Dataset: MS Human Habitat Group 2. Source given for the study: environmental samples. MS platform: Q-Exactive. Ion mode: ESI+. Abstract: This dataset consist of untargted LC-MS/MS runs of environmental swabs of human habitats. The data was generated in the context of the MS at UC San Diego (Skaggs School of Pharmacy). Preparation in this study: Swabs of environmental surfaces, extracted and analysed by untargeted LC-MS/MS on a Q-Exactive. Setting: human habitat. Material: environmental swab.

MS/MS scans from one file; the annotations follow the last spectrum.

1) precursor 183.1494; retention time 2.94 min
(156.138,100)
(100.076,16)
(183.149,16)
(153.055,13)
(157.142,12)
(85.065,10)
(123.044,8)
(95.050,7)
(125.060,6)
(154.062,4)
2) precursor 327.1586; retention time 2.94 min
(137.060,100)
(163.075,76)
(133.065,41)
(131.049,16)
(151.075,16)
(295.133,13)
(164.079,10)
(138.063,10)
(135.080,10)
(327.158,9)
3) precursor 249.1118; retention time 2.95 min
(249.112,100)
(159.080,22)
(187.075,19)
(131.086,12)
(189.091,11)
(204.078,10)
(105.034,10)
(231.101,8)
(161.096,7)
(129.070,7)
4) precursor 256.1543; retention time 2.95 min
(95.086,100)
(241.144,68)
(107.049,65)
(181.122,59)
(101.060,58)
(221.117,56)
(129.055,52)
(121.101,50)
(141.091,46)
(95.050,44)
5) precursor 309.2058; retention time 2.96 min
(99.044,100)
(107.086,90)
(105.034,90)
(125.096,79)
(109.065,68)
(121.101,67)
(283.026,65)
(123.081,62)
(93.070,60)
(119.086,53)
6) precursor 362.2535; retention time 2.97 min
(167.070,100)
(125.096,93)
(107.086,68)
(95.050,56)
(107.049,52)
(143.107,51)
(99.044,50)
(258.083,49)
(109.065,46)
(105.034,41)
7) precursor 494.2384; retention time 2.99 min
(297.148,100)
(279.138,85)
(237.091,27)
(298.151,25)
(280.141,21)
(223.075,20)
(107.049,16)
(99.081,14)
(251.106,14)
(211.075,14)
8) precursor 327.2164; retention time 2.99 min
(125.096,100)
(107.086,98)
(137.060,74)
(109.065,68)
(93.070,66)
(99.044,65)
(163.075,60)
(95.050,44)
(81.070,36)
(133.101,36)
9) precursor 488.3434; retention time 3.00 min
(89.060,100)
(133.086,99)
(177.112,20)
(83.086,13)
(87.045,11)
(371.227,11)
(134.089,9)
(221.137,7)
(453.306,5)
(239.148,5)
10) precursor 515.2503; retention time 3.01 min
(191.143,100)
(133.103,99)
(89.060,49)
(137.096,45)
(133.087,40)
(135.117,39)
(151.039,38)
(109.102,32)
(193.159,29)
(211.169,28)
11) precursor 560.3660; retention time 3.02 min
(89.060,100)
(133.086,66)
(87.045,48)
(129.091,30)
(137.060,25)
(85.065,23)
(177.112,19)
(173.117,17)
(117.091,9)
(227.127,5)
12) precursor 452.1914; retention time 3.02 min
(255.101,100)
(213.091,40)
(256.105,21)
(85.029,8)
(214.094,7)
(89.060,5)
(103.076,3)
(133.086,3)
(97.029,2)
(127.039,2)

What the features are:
1 (183.1494): Ion C10H19N2O+, likely [M+H]+ of C10H18N2O; structure open.
Assigned peaks: 183.149: C10H19N2O+ (precursor) | 156.138: C9H18NO+ | 100.076: C5H10NO+ | 95.050: C6H7O+ | 85.065: C5H9O+
2 (327.1586): The ion is C20H23O4+.
Assigned peaks: 327.158: C20H23O4+ (precursor) | 295.133: C19H19O3+ | 163.075: C10H11O2+ | 151.075: C9H11O2+ | 137.060: C8H9O2+ | 133.065: C9H9O+ | 131.049: C9H7O+
3 (249.1118): The ion is C14H17O4+.
Assigned peaks: 249.112: C14H17O4+ (precursor) | 231.101: C14H15O3+ | 204.078: C12H12O3+• | 189.091: C12H13O2+ | 187.075: C12H11O2+ | 161.096: C11H13O+ | 159.080: C11H11O+ | 131.086: C10H11+ | 129.070: C10H9+ | 105.034: C7H5O+
4 (256.1543): The ion is C13H22NO4+.
Assigned peaks: 221.117: C13H17O3+ | 181.122: C11H17O2+ | 141.091: C8H13O2+ | 129.055: C6H9O3+ | 121.101: C9H13+ | 107.049: C7H7O+ | 101.060: C5H9O2+ | 95.086: C7H11+ | 95.050: C6H7O+
5 (309.2058): The ion is C18H29O4+.
Assigned peaks: 121.101: C9H13+ | 119.086: C9H11+ | 109.065: C7H9O+ | 107.086: C8H11+ | 105.034: C7H5O+ | 99.044: C5H7O2+ | 93.070: C7H9+
6 (362.2535): Ion C18H36NO6+, likely [M+NH4]+ of C18H32O6; structure open.
Assigned peaks: 167.070: C9H11O3+ | 143.107: C8H15O2+ | 109.065: C7H9O+ | 107.086: C8H11+ | 107.049: C7H7O+ | 105.034: C7H5O+ | 99.044: C5H7O2+ | 95.050: C6H7O+
7 (494.2384): Ion C25H36NO9+, likely [M+NH4]+ of C25H32O9; structure open.
Assigned peaks: 297.148: C19H21O3+ | 251.106: C17H15O2+ | 237.091: C16H13O2+ | 223.075: C15H11O2+ | 211.075: C14H11O2+ | 107.049: C7H7O+ | 99.081: C6H11O+
8 (327.2164): Ion C18H31O5+, likely [M+H]+ of C18H30O5; structure open.
Assigned peaks: 163.075: C10H11O2+ | 137.060: C8H9O2+ | 133.101: C10H13+ | 109.065: C7H9O+ | 107.086: C8H11+ | 99.044: C5H7O2+ | 95.050: C6H7O+ | 93.070: C7H9+ | 81.070: C6H9+
9 (488.3434): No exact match. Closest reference: undecaethylene glycol, OCCOCCOCCOCCOCCOCCOCCOCCOCCOCCOCCO ([M+NH4]+ 520.3328), shifted by -31.9898 (-O2). So [M+NH4]+ of C22H46O10. The link is tentative.
Assigned peaks: 239.148: C10H23O6+ | 177.112: C8H17O4+ | 133.086: C6H13O3+ | 89.060: C4H9O2+ | 87.045: C4H7O2+
10 (515.2503): Ion C25H39O11+, likely [M+H]+ of C25H38O11; structure open.
Candidates for C25H38O11 [M+H]+, with the chance of each: CC1=CC(=O)CC(C)(C)C1C=CC(C)OC1OC(CO)C(O)C(OC(=O)CC(C)(O)CC(=O)O)C1O (in silico), p=0.08 | CC1=CC(=O)CC(C)(C)C1C=CC(C)OC1OC(COC(=O)CC(C)(O)CC(=O)O)C(O)C(O)C1O (in silico), p=0.07 | other, p=0.85
Assigned peaks: 211.169: C13H23O2+ | 193.159: C13H21O+ | 191.143: C13H19O+ | 151.039: C8H7O3+ | 137.096: C9H13O+ | 135.117: C10H15+ | 109.102: C8H13+ | 89.060: C4H9O2+
11 (560.3660): Ion C25H54NO12+, likely [M+NH4]+ of C25H50O12; structure open. Class: Organooxygen compounds.
Candidates for C25H50O12 [M+NH4]+, with the chance of each: C=CCOCCOCCOCCOCCOCCOCCOCCOCCOCCOCCOCCO, p=0.44 | CC(C)(C)OC(=O)CCOCCOCCOCCOCCOCCOCCOCCOCCOCCO, p=0.05 | C=C(C)OCCOCCOCCOCCOCCOCCOCCOCCOCCOCCOCCO (in silico), p=0.03 | other, p=0.48
Assigned peaks: 227.127: C12H19O4+ | 177.112: C8H17O4+ | 173.117: C9H17O3+ | 137.060: C8H9O2+ | 133.086: C6H13O3+ | 129.091: C7H13O2+ | 117.091: C6H13O2+ | 89.060: C4H9O2+ | 87.045: C4H7O2+ | 85.065: C5H9O+
12 (452.1914): C22H30NO9+ fits the precursor and fragments; [M+NH4]+ of C22H26O9. Structure not assigned.
Assigned peaks: 255.101: C16H15O3+ | 213.091: C14H13O2+ | 89.060: C4H9O2+ | 85.029: C4H5O2+
